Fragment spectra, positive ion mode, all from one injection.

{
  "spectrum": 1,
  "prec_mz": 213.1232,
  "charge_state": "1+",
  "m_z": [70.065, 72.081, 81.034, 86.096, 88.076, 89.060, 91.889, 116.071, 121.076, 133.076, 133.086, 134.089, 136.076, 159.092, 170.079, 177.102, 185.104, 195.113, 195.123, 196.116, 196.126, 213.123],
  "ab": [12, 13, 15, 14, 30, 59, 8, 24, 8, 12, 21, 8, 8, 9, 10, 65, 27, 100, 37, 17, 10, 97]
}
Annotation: C10H17N2O3+; most likely C10H16N2O3 as [M+H]+. No structure assigned. (p = 0.94). tR 0.6 min.
Possible structures for C10H16N2O3 [M+H]+ (probability): OCCc1cnc(CCO)c(CCO)n1 (in silico): 0.13; other: 0.87
Assigned peaks: 70.065 C4H8N+ (C6H9NO3 lost); 72.081 C4H10N+ (C6H7NO3 lost); 81.034 C5H5O+ (C5H12N2O2 lost); 86.096 C5H12N+ (C5H5NO3 lost); 88.076 C4H10NO+ (C6H7NO2 lost); 89.060 C4H9O2+ (C6H8N2O lost); 116.071 C5H10NO2+ (C5H7NO lost); 121.076 C7H9N2+ (C3H8O3 lost); 133.076 C8H9N2+ (C2H8O3 lost); 133.086 C6H13O3+ (C4H4N2 lost); 136.076 C8H10NO+ (C2H7NO2 lost); 159.092 C10H11N2+ (3 H2O lost); 177.102 C10H13N2O+ (2 H2O lost); 195.113 C10H15N2O2+ (H2O lost); 213.123 C10H17N2O3+ precursor

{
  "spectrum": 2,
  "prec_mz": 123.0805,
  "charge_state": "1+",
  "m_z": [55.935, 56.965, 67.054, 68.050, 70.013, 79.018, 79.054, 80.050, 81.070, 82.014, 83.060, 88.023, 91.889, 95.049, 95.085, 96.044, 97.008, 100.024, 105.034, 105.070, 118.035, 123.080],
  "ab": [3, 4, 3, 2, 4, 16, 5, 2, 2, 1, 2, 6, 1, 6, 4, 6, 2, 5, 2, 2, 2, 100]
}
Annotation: C8H11O+; most likely C8H10O as [M+H]+. No structure assigned. (p = 0.95). tR 0.6 min.
Assigned peaks: 67.054 C5H7+ (C3H4O lost); 79.018 C5H3O+ (C3H8 lost); 79.054 C6H7+ (C2H4O lost); 81.070 C6H9+ (C2H2O lost); 95.049 C6H7O+ (C2H4 lost); 95.085 C7H11+ (CO lost); 105.070 C8H9+ (H2O lost); 123.080 C8H11O+ precursor

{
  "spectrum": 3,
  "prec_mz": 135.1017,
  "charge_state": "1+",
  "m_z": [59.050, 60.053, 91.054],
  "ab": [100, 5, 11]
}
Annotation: C6H15O3+; most likely C6H14O3 as [M+H]+. No structure assigned. Likely class: Organooxygen compounds. (p = 0.99). tR 0.6 min.
Possible structures for C6H14O3 [M+H]+ (probability): Diglyme, COCCOCCOC: 0.44; poly(propylene glycol) macromolecule, CC(O)COC(C)CO: 0.04; other: 0.52
Assigned peaks: 59.050 C3H7O+ (C3H8O2 lost)

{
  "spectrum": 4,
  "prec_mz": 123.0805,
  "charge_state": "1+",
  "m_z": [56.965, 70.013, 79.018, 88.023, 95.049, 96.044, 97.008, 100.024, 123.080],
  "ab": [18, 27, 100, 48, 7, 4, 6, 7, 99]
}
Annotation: C8H11O+; most likely C8H10O as [M+H]+. No structure assigned. (p = 0.98). tR 0.9 min.
Assigned peaks: 79.018 C5H3O+ (C3H8 lost); 95.049 C6H7O+ (C2H4 lost); 123.080 C8H11O+ precursor

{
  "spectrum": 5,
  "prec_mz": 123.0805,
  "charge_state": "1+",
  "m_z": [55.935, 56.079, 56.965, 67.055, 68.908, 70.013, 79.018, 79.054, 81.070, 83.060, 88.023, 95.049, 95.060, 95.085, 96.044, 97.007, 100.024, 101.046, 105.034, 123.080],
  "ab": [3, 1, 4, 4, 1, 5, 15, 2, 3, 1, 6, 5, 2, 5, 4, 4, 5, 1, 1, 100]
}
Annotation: C8H11O+; most likely C8H10O as [M+H]+. No structure assigned. (p = 0.94). tR 1.6 min.
Assigned peaks: 67.055 C5H7+ (C3H4O lost); 79.018 C5H3O+ (C3H8 lost); 79.054 C6H7+ (C2H4O lost); 81.070 C6H9+ (C2H2O lost); 95.049 C6H7O+ (C2H4 lost); 95.085 C7H11+ (CO lost); 123.080 C8H11O+ precursor

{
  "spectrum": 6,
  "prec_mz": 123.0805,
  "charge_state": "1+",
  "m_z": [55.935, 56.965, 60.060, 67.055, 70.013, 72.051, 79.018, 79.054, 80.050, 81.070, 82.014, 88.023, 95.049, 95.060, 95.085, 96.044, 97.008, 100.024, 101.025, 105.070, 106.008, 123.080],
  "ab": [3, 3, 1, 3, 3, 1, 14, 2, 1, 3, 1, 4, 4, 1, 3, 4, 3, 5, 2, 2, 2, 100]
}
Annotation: C8H11O+; most likely C8H10O as [M+H]+. No structure assigned. (p = 0.94). tR 1.8 min.
Assigned peaks: 67.055 C5H7+ (C3H4O lost); 79.018 C5H3O+ (C3H8 lost); 79.054 C6H7+ (C2H4O lost); 81.070 C6H9+ (C2H2O lost); 95.049 C6H7O+ (C2H4 lost); 95.085 C7H11+ (CO lost); 105.070 C8H9+ (H2O lost); 123.080 C8H11O+ precursor

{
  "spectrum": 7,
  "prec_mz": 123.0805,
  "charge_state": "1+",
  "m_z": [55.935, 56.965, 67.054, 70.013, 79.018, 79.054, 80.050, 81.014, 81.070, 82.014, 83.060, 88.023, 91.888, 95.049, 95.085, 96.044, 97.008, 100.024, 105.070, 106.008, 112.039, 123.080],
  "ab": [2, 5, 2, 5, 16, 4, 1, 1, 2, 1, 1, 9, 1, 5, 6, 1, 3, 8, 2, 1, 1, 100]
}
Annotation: C8H11O+; most likely C8H10O as [M+H]+. No structure assigned. (p = 0.96). tR 2.0 min.
Assigned peaks: 67.054 C5H7+ (C3H4O lost); 79.018 C5H3O+ (C3H8 lost); 79.054 C6H7+ (C2H4O lost); 81.070 C6H9+ (C2H2O lost); 95.049 C6H7O+ (C2H4 lost); 95.085 C7H11+ (CO lost); 105.070 C8H9+ (H2O lost); 123.080 C8H11O+ precursor

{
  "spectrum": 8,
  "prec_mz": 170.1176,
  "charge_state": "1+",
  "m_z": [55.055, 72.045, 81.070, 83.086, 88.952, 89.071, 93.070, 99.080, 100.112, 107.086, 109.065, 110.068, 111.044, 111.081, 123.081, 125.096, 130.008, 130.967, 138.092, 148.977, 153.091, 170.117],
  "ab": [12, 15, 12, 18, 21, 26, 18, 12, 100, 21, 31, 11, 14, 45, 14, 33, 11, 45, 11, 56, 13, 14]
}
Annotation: Ion formula C9H16NO2+; adduct and structure open. (p = 1.00). tR 2.2 min.
Assigned peaks: 55.055 C4H7+ (C5H9NO2 lost); 72.045 C3H6NO+ (C6H10O lost); 81.070 C6H9+ (C3H7NO2 lost); 83.086 C6H11+ (C3H5NO2 lost); 93.070 C7H9+ (C2H7NO2 lost); 99.080 C6H11O+ (C3H5NO lost); 100.112 C6H14N+ (C3H2O2 lost); 107.086 C8H11+ (CH5NO2 lost); 109.065 C7H9O+ (C2H7NO lost); 111.044 C6H7O2+ (C3H9N lost); 111.081 C7H11O+ (C2H5NO lost); 123.081 C8H11O+ (CH5NO lost); 125.096 C8H13O+ (CH3NO lost); 138.092 C8H12NO+ (CH4O lost); 153.091 C9H13O2+ (NH3 lost); 170.117 C9H16NO2+ precursor

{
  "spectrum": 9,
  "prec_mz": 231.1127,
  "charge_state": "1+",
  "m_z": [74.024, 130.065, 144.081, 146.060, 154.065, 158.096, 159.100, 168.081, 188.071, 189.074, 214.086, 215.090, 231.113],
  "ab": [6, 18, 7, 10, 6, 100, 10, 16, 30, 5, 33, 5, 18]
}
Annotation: Level 2: Tetrahydroharman-3-carboxylic acid | C13H14N2O2 | [M+H]+ | CC1NC(C(=O)O)Cc2c1[nH]c1ccccc21. Belongs to Harmala alkaloids. tR 2.3 min.
Assigned peaks: 74.024 C2H4NO2+ (C11H11N lost); 130.065 C9H8N+ indolylmethyl (quinolinium); 144.081 C10H10N+ (C3H5NO2 lost); 146.060 C9H8NO+ (C4H7NO lost); 154.065 C11H8N+ (C2H7NO2 lost); 158.096 C11H12N+ (C2H3NO2 lost); 168.081 C12H10N+ (CH5NO2 lost); 188.071 C11H10NO2+ (C2H5N lost); 214.086 C13H12NO2+ (NH3 lost); 231.113 C13H15N2O2+ precursor

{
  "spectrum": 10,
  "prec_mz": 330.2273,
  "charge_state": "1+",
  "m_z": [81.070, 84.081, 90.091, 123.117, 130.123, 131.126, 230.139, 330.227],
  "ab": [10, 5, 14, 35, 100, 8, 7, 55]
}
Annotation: C17H32NO5+; most likely C17H31NO5 as [M+H]+. No structure assigned. (p = 0.98). tR 2.4 min.
Assigned peaks: 81.070 C6H9+; 84.081 C5H10N+; 90.091 C4H12NO+; 123.117 C9H15+; 130.123 C7H16NO+; 230.139 C11H20NO4+ (C6H12O lost); 330.227 C17H32NO5+ precursor

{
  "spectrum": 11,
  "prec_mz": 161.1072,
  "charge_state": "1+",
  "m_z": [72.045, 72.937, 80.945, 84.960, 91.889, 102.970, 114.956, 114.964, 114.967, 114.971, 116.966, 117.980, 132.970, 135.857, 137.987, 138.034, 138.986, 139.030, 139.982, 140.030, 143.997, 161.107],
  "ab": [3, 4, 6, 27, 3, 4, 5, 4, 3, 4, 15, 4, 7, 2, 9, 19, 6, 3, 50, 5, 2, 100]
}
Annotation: Unassigned. tR 2.4 min.

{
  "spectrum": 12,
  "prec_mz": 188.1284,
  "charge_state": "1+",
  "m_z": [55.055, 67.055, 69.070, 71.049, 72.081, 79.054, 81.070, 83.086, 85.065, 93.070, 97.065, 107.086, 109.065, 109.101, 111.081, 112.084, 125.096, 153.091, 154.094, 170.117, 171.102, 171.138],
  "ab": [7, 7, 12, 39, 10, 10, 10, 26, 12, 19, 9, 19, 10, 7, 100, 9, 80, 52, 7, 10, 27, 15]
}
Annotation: C9H18NO3+; most likely C9H14O3 as [M+NH4]+. No structure assigned. (p = 0.90). tR 2.4 min.
Assigned peaks: 55.055 C4H7+ (C5H11NO3 lost); 67.055 C5H7+ (C4H11NO3 lost); 69.070 C5H9+ (C4H9NO3 lost); 71.049 C4H7O+ (C5H11NO2 lost); 79.054 C6H7+ (C3H11NO3 lost); 81.070 C6H9+ (C3H9NO3 lost); 83.086 C6H11+ (C3H7NO3 lost); 85.065 C5H9O+ (C4H9NO2 lost); 93.070 C7H9+ (C2H9NO3 lost); 97.065 C6H9O+ (C3H9NO2 lost); 107.086 C8H11+ (CH7NO3 lost); 109.065 C7H9O+ (C2H9NO2 lost); 109.101 C8H13+ (CH5NO3 lost); 111.081 C7H11O+ (C2H7NO2 lost); 125.096 C8H13O+ (CH5NO2 lost); 153.091 C9H13O2+ (H2O + NH3 lost); 170.117 C9H16NO2+ (H2O lost); 171.102 C9H15O3+ (NH3 lost)

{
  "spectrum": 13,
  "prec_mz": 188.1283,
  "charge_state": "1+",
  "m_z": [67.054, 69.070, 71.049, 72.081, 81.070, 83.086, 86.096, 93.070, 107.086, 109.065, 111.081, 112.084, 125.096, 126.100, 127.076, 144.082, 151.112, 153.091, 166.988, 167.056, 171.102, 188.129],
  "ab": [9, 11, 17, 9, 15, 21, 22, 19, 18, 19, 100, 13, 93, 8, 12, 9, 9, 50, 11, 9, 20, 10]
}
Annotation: Ion formula C9H18NO3+; adduct and structure open. Likely class: Lactones. (p = 1.00). tR 2.8 min.
Assigned peaks: 67.054 C5H7+ (C4H11NO3 lost); 69.070 C5H9+ (C4H9NO3 lost); 71.049 C4H7O+ (C5H11NO2 lost); 81.070 C6H9+ (C3H9NO3 lost); 83.086 C6H11+ (C3H7NO3 lost); 93.070 C7H9+ (C2H9NO3 lost); 107.086 C8H11+ (CH7NO3 lost); 109.065 C7H9O+ (C2H9NO2 lost); 111.081 C7H11O+ (C2H7NO2 lost); 125.096 C8H13O+ (CH5NO2 lost); 127.076 C7H11O2+ (C2H7NO lost); 153.091 C9H13O2+ (H2O + NH3 lost); 171.102 C9H15O3+ (NH3 lost); 188.129 C9H18NO3+ precursor

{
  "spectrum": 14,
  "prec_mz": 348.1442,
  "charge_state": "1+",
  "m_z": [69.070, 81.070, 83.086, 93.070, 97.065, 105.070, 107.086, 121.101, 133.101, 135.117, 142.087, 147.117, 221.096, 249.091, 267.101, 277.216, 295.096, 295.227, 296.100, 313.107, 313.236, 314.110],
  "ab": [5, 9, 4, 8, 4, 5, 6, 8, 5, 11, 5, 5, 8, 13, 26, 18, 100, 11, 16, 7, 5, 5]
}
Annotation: C18H22NO6+; most likely C18H18O6 as [M+NH4]+. No structure assigned. (p = 0.95). tR 3.2 min.
Possible structures for C18H18O6 [M+NH4]+ (probability): O=C(O)CCc1ccc(O)c(-c2cc(CCC(=O)O)ccc2O)c1: 0.20; 2,2-bis(3-hydroxyphenyl)hexanedioic acid, O=C(O)CCCC(C(=O)O)(c1cccc(O)c1)c1cccc(O)c1: 0.05; other: 0.75
Assigned peaks: 69.070 C5H9+; 81.070 C6H9+; 83.086 C6H11+; 93.070 C7H9+; 97.065 C6H9O+; 105.070 C8H9+; 107.086 C8H11+; 121.101 C9H13+; 133.101 C10H13+; 135.117 C10H15+; 147.117 C11H15+; 221.096 C16H13O+ (C2H9NO5 lost); 249.091 C17H13O2+ (CH9NO4 lost); 267.101 C17H15O3+ (CH7NO3 lost); 295.096 C18H15O4+ (2 H2O + NH3 lost); 313.107 C18H17O5+ (H2O + NH3 lost)

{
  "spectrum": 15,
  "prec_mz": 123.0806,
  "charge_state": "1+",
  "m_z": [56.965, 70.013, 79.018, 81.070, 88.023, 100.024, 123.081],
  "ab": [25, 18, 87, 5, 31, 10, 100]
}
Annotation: C8H11O+; most likely C8H10O as [M+H]+. No structure assigned. (p = 0.99). tR 3.2 min.
Assigned peaks: 79.018 C5H3O+ (C3H8 lost); 81.070 C6H9+ (C2H2O lost); 123.081 C8H11O+ precursor

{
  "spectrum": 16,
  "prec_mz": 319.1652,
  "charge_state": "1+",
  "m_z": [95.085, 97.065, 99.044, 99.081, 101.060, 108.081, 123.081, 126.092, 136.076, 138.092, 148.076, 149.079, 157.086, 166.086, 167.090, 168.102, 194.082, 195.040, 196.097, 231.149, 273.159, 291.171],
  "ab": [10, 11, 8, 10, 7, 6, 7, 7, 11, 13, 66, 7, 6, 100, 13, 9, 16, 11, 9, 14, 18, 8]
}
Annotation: C17H23N2O4+; most likely C17H22N2O4 as [M+H]+. No structure assigned. (p = 0.90). tR 3.4 min.
Assigned peaks: 95.085 C7H11+; 97.065 C6H9O+; 99.044 C5H7O2+; 99.081 C6H11O+; 101.060 C5H9O2+; 108.081 C7H10N+; 123.081 C8H11O+ (C9H12N2O3 lost); 126.092 C7H12NO+ (C10H11NO3 lost); 136.076 C8H10NO+ (C9H13NO3 lost); 138.092 C8H12NO+ (C9H11NO3 lost); 148.076 C9H10NO+ (C8H13NO3 lost); 157.086 C8H13O3+ (C9H10N2O lost); 166.086 C9H12NO2+ (C8H11NO2 lost); 168.102 C9H14NO2+ (C8H9NO2 lost); 194.082 C10H12NO3+ (C7H11NO lost); 195.040 C8H7N2O4+ (C9H16 lost); 196.097 C10H14NO3+ (C7H9NO lost); 231.149 C14H19N2O+ (C3H4O3 lost); 273.159 C16H21N2O2+ (CH2O2 lost); 291.171 C16H23N2O3+ (CO lost)

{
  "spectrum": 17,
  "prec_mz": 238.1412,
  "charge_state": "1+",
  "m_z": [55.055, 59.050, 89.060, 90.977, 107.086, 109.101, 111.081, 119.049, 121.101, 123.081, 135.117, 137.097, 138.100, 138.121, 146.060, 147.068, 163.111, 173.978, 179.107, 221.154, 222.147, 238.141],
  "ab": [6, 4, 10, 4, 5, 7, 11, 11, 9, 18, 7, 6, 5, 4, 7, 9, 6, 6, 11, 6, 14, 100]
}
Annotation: Ion formula C11H21NNaO3+; adduct and structure open. This ion alone may not settle the call. (p = 0.91). tR 3.5 min.
Assigned peaks: 55.055 C4H7+ (C7H14NNaO3 lost); 59.050 C3H7O+ (C8H14NNaO2 lost); 107.086 C8H11+ (C3H10NNaO3 lost); 109.101 C8H13+ (C3H8NNaO3 lost); 111.081 C7H11O+ (C4H10NNaO2 lost); 119.049 C8H7O+ (C3H14NNaO2 lost); 121.101 C9H13+ (C2H8NNaO3 lost); 123.081 C8H11O+ (C3H10NNaO2 lost); 135.117 C10H15+ (CH6NNaO3 lost); 137.097 C9H13O+ (C2H8NNaO2 lost); 163.111 C11H15O+ (H6NNaO2 lost); 179.107 C11H15O2+ (H6NNaO lost); 238.141 C11H21NNaO3+ precursor

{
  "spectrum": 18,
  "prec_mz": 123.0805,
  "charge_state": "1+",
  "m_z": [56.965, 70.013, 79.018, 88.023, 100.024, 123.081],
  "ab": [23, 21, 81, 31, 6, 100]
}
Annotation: C8H11O+; most likely C8H10O as [M+H]+. No structure assigned. (p = 0.99). tR 3.5 min.
Assigned peaks: 79.018 C5H3O+ (C3H8 lost); 123.081 C8H11O+ precursor

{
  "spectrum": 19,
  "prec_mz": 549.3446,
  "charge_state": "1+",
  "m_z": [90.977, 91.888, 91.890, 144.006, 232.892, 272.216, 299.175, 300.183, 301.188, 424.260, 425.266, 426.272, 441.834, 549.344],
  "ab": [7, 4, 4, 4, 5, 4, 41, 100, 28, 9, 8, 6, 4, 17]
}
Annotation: No confident match or formula. tR 3.7 min.

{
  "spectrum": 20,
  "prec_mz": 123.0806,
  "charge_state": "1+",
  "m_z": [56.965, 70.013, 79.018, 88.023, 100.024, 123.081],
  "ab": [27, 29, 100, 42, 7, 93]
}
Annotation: C8H11O+; most likely C8H10O as [M+H]+. No structure assigned. (p = 0.99). tR 3.7 min.
Assigned peaks: 79.018 C5H3O+ (C3H8 lost); 123.081 C8H11O+ precursor

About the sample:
Source: Homo sapiens
Mass spectrometer: Q Exactive
Run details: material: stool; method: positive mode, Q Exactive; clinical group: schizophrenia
Title: Schizophrenia and aging study
Accession: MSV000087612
